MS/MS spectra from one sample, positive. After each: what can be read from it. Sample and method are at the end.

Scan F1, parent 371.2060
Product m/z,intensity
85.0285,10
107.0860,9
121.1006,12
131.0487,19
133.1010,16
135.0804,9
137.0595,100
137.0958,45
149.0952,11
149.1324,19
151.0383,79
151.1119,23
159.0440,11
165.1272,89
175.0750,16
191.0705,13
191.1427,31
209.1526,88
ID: C19H31O7+; most likely C19H30O7 as [M+H]+. No structure assigned. Confidence 0.93. Observed at 206 s.
Fragment ions: 85.0285 = C4H5O2+ | 107.0860 = C8H11+ | 121.1006 = C9H13+ | 131.0487 = C9H7O+ | 133.1010 = C10H13+ | 135.0804 = C9H11O+ | 137.0595 = C8H9O2+ | 137.0958 = C9H13O+ | 149.0952 = C10H13O+ | 149.1324 = C11H17+ | 151.0383 = C8H7O3+ | 151.1119 = C10H15O+ | 159.0440 = C10H7O2+ | 165.1272 = C11H17O+ | 175.0750 = C11H11O2+ | 191.0705 = C11H11O3+ | 191.1427 = C13H19O+ | 209.1526 = C13H21O2+

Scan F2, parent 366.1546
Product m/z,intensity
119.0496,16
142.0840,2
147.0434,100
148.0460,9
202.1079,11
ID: C18H24NO7+; most likely C18H23NO7 as [M+H]+. No structure assigned. Likely class: Cinnamic acids and derivatives. Confidence 0.98. Observed at 213 s.
Ranked candidates for C18H23NO7 [M+H]+: CC(C)(COC(=O)C=Cc1ccc(O)cc1)C(O)C(=O)NCCC(=O)O (in silico), p=0.13 | none of these, p=0.87
Fragment ions: 119.0496 = C8H7O+ | 147.0434 = C9H7O2+ | 202.1079 = C9H16NO4+

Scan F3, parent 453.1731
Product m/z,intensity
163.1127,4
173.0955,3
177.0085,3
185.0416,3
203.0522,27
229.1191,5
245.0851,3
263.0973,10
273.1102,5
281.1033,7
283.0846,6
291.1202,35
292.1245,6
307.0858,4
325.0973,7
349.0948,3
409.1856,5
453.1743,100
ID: C20H30NaO10+; most likely C20H30O10 as [M+Na]+. No structure assigned. Confidence 0.96. Observed at 214 s.
Fragment ions: 173.0955 = C12H13O+ | 185.0416 = C6H10NaO5+ | 203.0522 = C6H12NaO6+ | 229.1191 = C13H18NaO2+ | 245.0851 = C7H17O9+ | 273.1102 = C14H18NaO4+ | 291.1202 = C14H20NaO5+ | 453.1743 = precursor

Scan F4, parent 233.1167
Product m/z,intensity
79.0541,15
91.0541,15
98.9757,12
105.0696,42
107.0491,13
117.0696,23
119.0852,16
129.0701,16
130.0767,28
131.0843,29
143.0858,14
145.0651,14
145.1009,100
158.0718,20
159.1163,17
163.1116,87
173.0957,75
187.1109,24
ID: C14H17O3+; most likely C14H16O3 as [M+H]+. No structure assigned. Confidence 0.78. Observed at 215 s.
Fragment ions: 79.0541 = C6H7+ | 91.0541 = C7H7+ | 105.0696 = C8H9+ | 107.0491 = C7H7O+ | 117.0696 = C9H9+ | 119.0852 = C9H11+ | 129.0701 = C10H9+ | 130.0767 = C10H10+• | 131.0843 = C10H11+ | 143.0858 = C11H11+ loss of C3H6O3 | 145.0651 = C10H9O+ loss of C4H8O2 | 145.1009 = C11H13+ loss of C3H4O3 | 158.0718 = C11H10O+• | 159.1163 = C12H15+ loss of C2H2O3 | 163.1116 = C11H15O+ loss of C3H2O2 | 173.0957 = C12H13O+ loss of C2H4O2 | 187.1109 = C13H15O+ loss of CH2O2

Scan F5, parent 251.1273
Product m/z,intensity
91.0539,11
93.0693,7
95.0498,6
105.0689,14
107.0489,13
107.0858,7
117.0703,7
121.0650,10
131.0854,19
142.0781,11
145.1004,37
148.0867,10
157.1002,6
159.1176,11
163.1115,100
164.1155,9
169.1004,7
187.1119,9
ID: C14H19O4+; most likely C14H18O4 as [M+H]+. No structure assigned. Confidence 0.74. Observed at 216 s.
Fragment ions: 91.0539 = C7H7+ | 93.0693 = C7H9+ | 95.0498 = C6H7O+ | 105.0689 = C8H9+ | 107.0489 = C7H7O+ | 107.0858 = C8H11+ | 117.0703 = C9H9+ | 121.0650 = C8H9O+ | 131.0854 = C10H11+ | 142.0781 = C11H10+• | 145.1004 = C11H13+ | 157.1002 = C12H13+ loss of C2H6O4 | 163.1115 = C11H15O+ loss of C3H4O3 | 169.1004 = C13H13+ loss of CH6O4 | 187.1119 = C13H15O+ loss of CH2O2 + H2O

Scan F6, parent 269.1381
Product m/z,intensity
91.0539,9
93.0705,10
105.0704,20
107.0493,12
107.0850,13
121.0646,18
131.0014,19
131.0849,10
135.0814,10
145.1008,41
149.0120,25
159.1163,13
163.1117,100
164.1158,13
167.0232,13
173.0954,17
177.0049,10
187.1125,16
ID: C14H21O5+; most likely C14H20O5 as [M+H]+. No structure assigned. Confidence 0.95. Observed at 216 s.
Fragment ions: 91.0539 = C7H7+ | 93.0705 = C7H9+ | 105.0704 = C8H9+ | 107.0493 = C7H7O+ | 107.0850 = C8H11+ | 121.0646 = C8H9O+ | 131.0849 = C10H11+ | 145.1008 = C11H13+ | 159.1163 = C12H15+ | 163.1117 = C11H15O+ | 173.0954 = C12H13O+ loss of C2H8O4 | 187.1125 = C13H15O+ loss of CH6O4

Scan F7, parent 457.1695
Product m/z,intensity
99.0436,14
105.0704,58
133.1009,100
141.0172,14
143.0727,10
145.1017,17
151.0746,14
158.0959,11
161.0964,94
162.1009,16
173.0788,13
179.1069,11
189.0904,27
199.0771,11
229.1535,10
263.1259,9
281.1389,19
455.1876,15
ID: Ion formula C21H29O11+; adduct and structure open. Confidence 0.96. Observed at 222 s.
Fragment ions: 99.0436 = C5H7O2+ | 105.0704 = C8H9+ | 133.1009 = C10H13+ | 141.0172 = C6H5O4+ | 145.1017 = C11H13+ | 151.0746 = C9H11O2+ | 161.0964 = C11H13O+ | 179.1069 = C11H15O2+ | 189.0904 = C12H13O2+ | 263.1259 = C15H19O4+ | 281.1389 = C15H21O5+

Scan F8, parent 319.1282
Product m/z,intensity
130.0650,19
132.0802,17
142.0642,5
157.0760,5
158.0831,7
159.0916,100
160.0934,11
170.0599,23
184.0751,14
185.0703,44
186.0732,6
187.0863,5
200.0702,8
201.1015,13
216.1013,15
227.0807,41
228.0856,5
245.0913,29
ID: C16H19N2O5+; most likely C16H18N2O5 as [M+H]+. No structure assigned. Likely class: Carboxylic acids and derivatives. Confidence 0.99. Observed at 248 s.
Ranked candidates for C16H18N2O5 [M+H]+: CCOC(=O)C(Cc1c[nH]c2ccccc12)NC(=O)CC(=O)O (in silico), p=0.19 | none of these, p=0.81
Fragment ions: 130.0650 = C9H8N+ | 132.0802 = C9H10N+ | 142.0642 = C10H8N+ | 157.0760 = C10H9N2+ | 159.0916 = C10H11N2+ | 170.0599 = C11H8NO+ | 184.0751 = C12H10NO+ | 185.0703 = C11H9N2O+ | 187.0863 = C11H11N2O+ | 200.0702 = C12H10NO2+ | 201.1015 = C12H13N2O+ | 216.1013 = C13H14NO2+ | 227.0807 = C13H11N2O2+ loss of C3H8O3 | 245.0913 = C13H13N2O3+ loss of C3H6O2

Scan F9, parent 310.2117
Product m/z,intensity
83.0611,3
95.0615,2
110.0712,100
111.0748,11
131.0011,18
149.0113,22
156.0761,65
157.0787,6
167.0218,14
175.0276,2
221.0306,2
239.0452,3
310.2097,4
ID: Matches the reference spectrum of C10:0 N-Acyl Histidine. Formula C16H27N3O3, ion [M+H]+, structure CCCCCCCCCC(=O)NC(Cc1c[nH]cn1)C(=O)O. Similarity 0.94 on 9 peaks. Observed at 258 s.
Fragment ions: 110.0712 = C5H8N3+ histidine immonium | 156.0761 = C6H10N3O2+ | 310.2097 = precursor

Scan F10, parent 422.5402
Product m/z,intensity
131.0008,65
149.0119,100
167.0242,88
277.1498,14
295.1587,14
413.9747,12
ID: Unknown. Observed at 263 s.

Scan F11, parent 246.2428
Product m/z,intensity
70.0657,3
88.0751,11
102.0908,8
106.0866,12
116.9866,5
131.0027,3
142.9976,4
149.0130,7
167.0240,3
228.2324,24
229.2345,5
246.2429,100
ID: Ion formula C14H32NO2+; adduct and structure open. Confidence 1.00. Observed at 273 s.
Fragment ions: 228.2324 = C14H30NO+ loss of H2O | 246.2429 = precursor

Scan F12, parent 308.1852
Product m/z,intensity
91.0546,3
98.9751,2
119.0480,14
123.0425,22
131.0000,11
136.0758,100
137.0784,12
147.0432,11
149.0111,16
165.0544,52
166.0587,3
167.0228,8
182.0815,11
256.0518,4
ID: Level 2: Tyr-C8:0 | C17H25NO4 | [M+H]+ | CCCCCCCC(=O)NC(Cc1ccc(O)cc1)C(=O)O Stereochemistry is not determined. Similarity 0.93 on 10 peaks. Observed at 287 s.
Fragment ions: 91.0546 = C7H7+ benzyl/tropylium | 119.0480 = C8H7O+ | 136.0758 = C8H10NO+ tyrosine immonium | 147.0432 = C9H7O2+ | 165.0544 = C9H9O3+ | 182.0815 = C9H12NO3+

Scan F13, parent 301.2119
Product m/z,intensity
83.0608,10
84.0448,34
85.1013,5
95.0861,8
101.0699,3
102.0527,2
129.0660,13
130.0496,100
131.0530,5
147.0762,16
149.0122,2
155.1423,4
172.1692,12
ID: [M+H]+ of Gln-C10:0 (C15H28N2O4); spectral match. CCCCCCCCCC(=O)NC(CCC(N)=O)C(=O)O. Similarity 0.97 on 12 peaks. Observed at 289 s.
Fragment ions: 83.0608 = C4H7N2+ | 84.0448 = C4H6NO+ | 85.1013 = C6H13+ | 95.0861 = C7H11+ | 101.0699 = C4H9N2O+ | 129.0660 = C5H9N2O2+ | 130.0496 = C5H8NO3+ | 147.0762 = C5H11N2O3+ | 155.1423 = C10H19O+ | 172.1692 = C10H22NO+

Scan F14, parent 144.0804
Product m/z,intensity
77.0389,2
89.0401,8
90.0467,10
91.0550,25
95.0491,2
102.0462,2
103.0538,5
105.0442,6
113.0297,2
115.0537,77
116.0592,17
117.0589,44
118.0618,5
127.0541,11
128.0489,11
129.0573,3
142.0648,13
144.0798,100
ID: Ion formula C10H10N+; adduct and structure open. Likely class: Indoles and derivatives. Confidence 1.00. Observed at 292 s.
Fragment ions: 90.0467 = C7H6+• | 91.0550 = C7H7+ loss of C3H3N | 103.0538 = C8H7+ loss of C2H3N | 115.0537 = C9H7+ loss of CH3N | 127.0541 = C10H7+ loss of NH3 | 128.0489 = C9H6N+ loss of CH4 | 144.0798 = precursor

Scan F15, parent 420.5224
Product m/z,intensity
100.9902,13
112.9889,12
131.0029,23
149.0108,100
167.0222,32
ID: No confident match or formula. Observed at 373 s.

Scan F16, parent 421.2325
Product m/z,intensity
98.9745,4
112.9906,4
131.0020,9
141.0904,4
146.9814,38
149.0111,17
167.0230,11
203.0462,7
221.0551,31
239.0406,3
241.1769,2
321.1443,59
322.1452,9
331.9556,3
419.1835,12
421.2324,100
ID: [M+Na]+ of C18H39O7P. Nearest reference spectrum Tri(butoxyethyl)phosphate, CCCCOCCOP(=O)(OCCOCCCC)OCCOCCCC; the fit is partial, so an isomer is as likely. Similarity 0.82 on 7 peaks. Observed at 409 s.
Fragment ions: 141.0904 = C8H13O2+ | 146.9814 = C2H5NaO4P+ | 221.0551 = C6H15NaO5P+ | 241.1769 = C12H26NaO3+ | 321.1443 = C12H27NaO6P+ | 421.2324 = precursor

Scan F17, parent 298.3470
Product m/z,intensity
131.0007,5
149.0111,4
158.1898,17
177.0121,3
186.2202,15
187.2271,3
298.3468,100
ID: Ion formula C20H44N+; adduct and structure open. Likely class: Organonitrogen compounds. Confidence 1.00. Observed at 410 s.
Fragment ions: 158.1898 = C10H24N+ | 186.2202 = C12H28N+ | 298.3468 = precursor

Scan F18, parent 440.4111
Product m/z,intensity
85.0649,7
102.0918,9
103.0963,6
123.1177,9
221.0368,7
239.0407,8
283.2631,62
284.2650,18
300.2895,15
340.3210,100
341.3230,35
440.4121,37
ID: C27H54NO3+; most likely C27H53NO3 as [M+H]+. No structure assigned. Likely class: Fatty Acyls. Confidence 0.96. Observed at 437 s.
Ranked candidates for C27H53NO3 [M+H]+: CCCCCCCCCCCCCCCC(=O)OCCN1C(C)(C)CC(O)CC1(C)C (in silico), p=0.21 | none of these, p=0.79
Fragment ions: 85.0649 = C5H9O+ | 102.0918 = C5H12NO+ | 283.2631 = C18H35O2+ | 300.2895 = C18H38NO2+ | 340.3210 = C21H42NO2+ | 440.4121 = precursor

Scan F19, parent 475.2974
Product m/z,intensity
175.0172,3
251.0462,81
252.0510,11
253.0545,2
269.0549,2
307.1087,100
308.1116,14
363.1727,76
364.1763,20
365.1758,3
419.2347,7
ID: C28H44O4P+; most likely C28H43O4P as [M+H]+. No structure assigned. Likely class: Organic phosphoric acids and derivatives. Confidence 0.90. Observed at 479 s.
Ranked candidates for C28H43O4P [M+H]+: bis(2,4-ditert-butylphenyl) hydrogen phosphate, CC(C)(C)c1ccc(OP(=O)(O)Oc2ccc(C(C)(C)C)cc2C(C)(C)C)c(C(C)(C)C)c1, p=0.30 | bis(2,6-ditert-butylphenyl) hydrogen phosphate, CC(C)(C)c1cccc(C(C)(C)C)c1OP(=O)(O)Oc1c(C(C)(C)C)cccc1C(C)(C)C, p=0.07 | CC(C)(C)CC(C)(C)c1ccc(OP(=O)(O)Oc2ccc(C(C)(C)CC(C)(C)C)cc2)cc1, p=0.04 | bis(3,5-ditert-butylphenyl) hydrogen phosphate, CC(C)(C)c1cc(OP(=O)(O)Oc2cc(C(C)(C)C)cc(C(C)(C)C)c2)cc(C(C)(C)C)c1, p=0.03 | none of these, p=0.56
Fragment ions: 251.0462 = C12H12O4P+ | 307.1087 = C16H20O4P+ | 363.1727 = C20H28O4P+ | 419.2347 = C24H36O4P+ loss of C4H8

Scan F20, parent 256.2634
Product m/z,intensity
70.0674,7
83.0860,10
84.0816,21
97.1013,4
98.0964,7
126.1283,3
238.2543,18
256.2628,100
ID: C16H34NO+; most likely C16H33NO as [M+H]+. No structure assigned. Confidence 0.97. Observed at 526 s.
Fragment ions: 83.0860 = C6H11+ | 84.0816 = C5H10N+ | 97.1013 = C7H13+ | 98.0964 = C6H12N+ | 126.1283 = C8H16N+ | 256.2628 = precursor

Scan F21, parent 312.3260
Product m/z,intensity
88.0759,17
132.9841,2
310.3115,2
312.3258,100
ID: Ion formula C20H42NO+; adduct and structure open. Confidence 0.99. Observed at 535 s.
Fragment ions: 88.0759 = C4H10NO+ | 312.3258 = precursor

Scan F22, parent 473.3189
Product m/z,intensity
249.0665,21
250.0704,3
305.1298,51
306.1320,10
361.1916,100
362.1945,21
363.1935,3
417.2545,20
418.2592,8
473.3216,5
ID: C29H46O3P+; most likely C29H45O3P as [M+H]+. No structure assigned. Likely class: Benzene and substituted derivatives. Confidence 0.94. Observed at 560 s.
Ranked candidates for C29H45O3P [M+H]+: CC(C)(C)c1ccc(OP(C)(=O)Oc2ccc(C(C)(C)C)cc2C(C)(C)C)c(C(C)(C)C)c1, p=0.25 | bis(2,4-ditert-butylphenyl) methyl phosphite, COP(Oc1ccc(C(C)(C)C)cc1C(C)(C)C)Oc1ccc(C(C)(C)C)cc1C(C)(C)C, p=0.14 | Cc1cc(C(C)(C)C)c(OP(O)Oc2ccc(C(C)(C)C)cc2C(C)(C)C)c(C(C)(C)C)c1, p=0.11 | none of these, p=0.50
Fragment ions: 249.0665 = C13H14O3P+ | 305.1298 = C17H22O3P+ | 361.1916 = C21H30O3P+ | 417.2545 = C25H38O3P+ loss of C4H8 | 473.3216 = precursor

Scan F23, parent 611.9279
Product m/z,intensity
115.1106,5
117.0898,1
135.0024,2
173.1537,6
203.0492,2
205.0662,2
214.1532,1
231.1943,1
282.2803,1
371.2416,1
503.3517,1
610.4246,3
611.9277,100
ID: Unassigned. Observed at 584 s.

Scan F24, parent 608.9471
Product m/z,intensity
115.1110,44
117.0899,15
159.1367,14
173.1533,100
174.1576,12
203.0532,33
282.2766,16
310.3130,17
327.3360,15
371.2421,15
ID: No confident match or formula. Observed at 586 s.

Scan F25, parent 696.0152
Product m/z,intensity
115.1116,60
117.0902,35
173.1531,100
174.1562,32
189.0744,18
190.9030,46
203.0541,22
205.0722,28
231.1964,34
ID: No annotation. Observed at 621 s.

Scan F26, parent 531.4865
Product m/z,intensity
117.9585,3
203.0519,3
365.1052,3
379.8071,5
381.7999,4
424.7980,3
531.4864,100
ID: Not annotated. Observed at 641 s.

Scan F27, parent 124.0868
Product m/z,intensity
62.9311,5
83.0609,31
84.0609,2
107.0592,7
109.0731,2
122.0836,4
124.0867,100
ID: Ion formula C6H10N3+; adduct and structure open. Likely class: Diazines. Confidence 1.00. Observed at 728 s.
Fragment ions: 83.0609 = C4H7N2+ loss of C2H3N | 107.0592 = C6H7N2+ loss of NH3

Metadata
Source given for the study: food metagenome
Acquired on: maXis
Strain: apple variety Ribston Pippen
Method: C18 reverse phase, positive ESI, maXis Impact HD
Time: day 18 of fermentation
Material: supernatant from fermenting juice
Latitude and longitude as deposited: 33.07 N, 116.59 W
Extract: methanol
Study: GFOP - Food - Plate1-26;28
